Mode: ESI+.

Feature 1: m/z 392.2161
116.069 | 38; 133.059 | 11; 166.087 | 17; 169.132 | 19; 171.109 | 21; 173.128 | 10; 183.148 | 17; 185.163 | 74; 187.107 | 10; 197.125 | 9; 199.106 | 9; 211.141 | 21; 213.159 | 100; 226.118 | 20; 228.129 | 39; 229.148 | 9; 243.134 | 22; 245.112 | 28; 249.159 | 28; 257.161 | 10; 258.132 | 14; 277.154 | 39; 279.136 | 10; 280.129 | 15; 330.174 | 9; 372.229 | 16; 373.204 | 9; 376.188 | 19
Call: Likely formula C20H29N3O5 ([M+H]+, ion C20H30N3O5+). Retention time: 2.2 min.
Peaks:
  376.188 C19H26N3O5+ (CH4 lost)
  277.154 C15H21N2O3+
  258.132 C12H20NO5+
  249.159 C14H21N2O2+
  245.112 C10H17N2O5+
  243.134 C11H19N2O4+
  226.118 C10H16N3O3+
  213.159 C11H21N2O2+
  211.141 C11H19N2O2+
  199.106 C9H15N2O3+
  187.107 C8H15N2O3+
  185.163 C10H21N2O+
  183.148 C10H19N2O+
  173.128 C8H17N2O2+
  169.132 C9H17N2O+
  166.087 C9H12NO2+
  133.059 C4H9N2O3+
  116.069 C5H10NO2+

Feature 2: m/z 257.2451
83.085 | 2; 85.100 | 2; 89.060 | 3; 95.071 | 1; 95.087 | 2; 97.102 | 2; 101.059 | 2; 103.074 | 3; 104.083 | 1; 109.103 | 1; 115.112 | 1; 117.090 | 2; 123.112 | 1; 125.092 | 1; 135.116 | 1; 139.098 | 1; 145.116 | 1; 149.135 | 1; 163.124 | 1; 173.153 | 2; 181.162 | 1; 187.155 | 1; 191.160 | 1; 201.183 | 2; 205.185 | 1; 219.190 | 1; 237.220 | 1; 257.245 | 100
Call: Ion formula C16H33O2+; adduct and structure open. May be an in-source fragment. Retention time: 7.6 min.
Peaks:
  257.245 C16H33O2+ precursor
  201.183 C12H25O2+ (C4H8 lost)
  173.153 C10H21O2+ (C6H12 lost)
  135.116 C10H15+
  117.090 C6H13O2+
  115.112 C7H15O+
  103.074 C5H11O2+
  101.059 C5H9O2+
  97.102 C7H13+
  85.100 C6H13+
  83.085 C6H11+

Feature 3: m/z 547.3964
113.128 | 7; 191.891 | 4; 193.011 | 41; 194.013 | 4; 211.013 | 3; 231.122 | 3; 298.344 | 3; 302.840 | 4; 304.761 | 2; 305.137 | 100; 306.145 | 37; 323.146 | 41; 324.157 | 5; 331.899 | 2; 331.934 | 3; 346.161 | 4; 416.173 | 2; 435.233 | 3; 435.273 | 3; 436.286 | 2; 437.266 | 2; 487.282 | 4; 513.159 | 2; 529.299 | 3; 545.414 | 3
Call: C33H54O6, [M+H]+: Tris(2-ethylhexyl)trimellitate or an isomer (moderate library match). CCCCC(CC)COC(=O)c1ccc(C(=O)OCC(CC)CCCC)c(C(=O)OCC(CC)CCCC)c1. Retention time: 9.9 min.
Peaks:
  435.273 C25H39O6+
  323.146 C17H23O6+
  305.137 C17H21O5+
  193.011 C9H5O5+

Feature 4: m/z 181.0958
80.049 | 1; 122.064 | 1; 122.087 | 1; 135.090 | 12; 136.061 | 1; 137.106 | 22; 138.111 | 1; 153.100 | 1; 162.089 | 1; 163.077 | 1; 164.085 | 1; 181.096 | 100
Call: Ion formula C9H13N2O2+; adduct and structure open. Retention time: 2.5 min.
Peaks:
  181.096 C9H13N2O2+ precursor
  137.106 C8H13N2+ (CO2 lost)
  135.090 C8H11N2+ (CH2O2 lost)

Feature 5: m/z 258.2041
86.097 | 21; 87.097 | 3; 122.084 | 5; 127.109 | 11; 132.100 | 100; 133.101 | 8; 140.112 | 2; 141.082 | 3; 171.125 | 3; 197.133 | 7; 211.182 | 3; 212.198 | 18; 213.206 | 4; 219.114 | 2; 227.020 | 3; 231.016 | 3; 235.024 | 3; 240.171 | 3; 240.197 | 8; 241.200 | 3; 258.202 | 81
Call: Tentative: Leu-C8:0 (C14H27NO3, [M+H]+), CCCCCCCC(=O)NC(CC(C)C)C(=O)O, or a close isomer. Retention time: 5.0 min.
Peaks:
  240.197 C14H26NO2+ (H2O lost)
  212.198 C13H26NO+ (CH2O2 lost)
  132.100 C6H14NO2+
  86.097 C5H12N+

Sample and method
Source: Staphylococcus capitis
MS platform: maXis
Sample metadata: extract: methanol; medium: Tryptic Soy Broth; material: bacterial culture supernatant extract; setting: healthy human skin isolate
Data set: Staphylococcus healthy skin isolates
Accession: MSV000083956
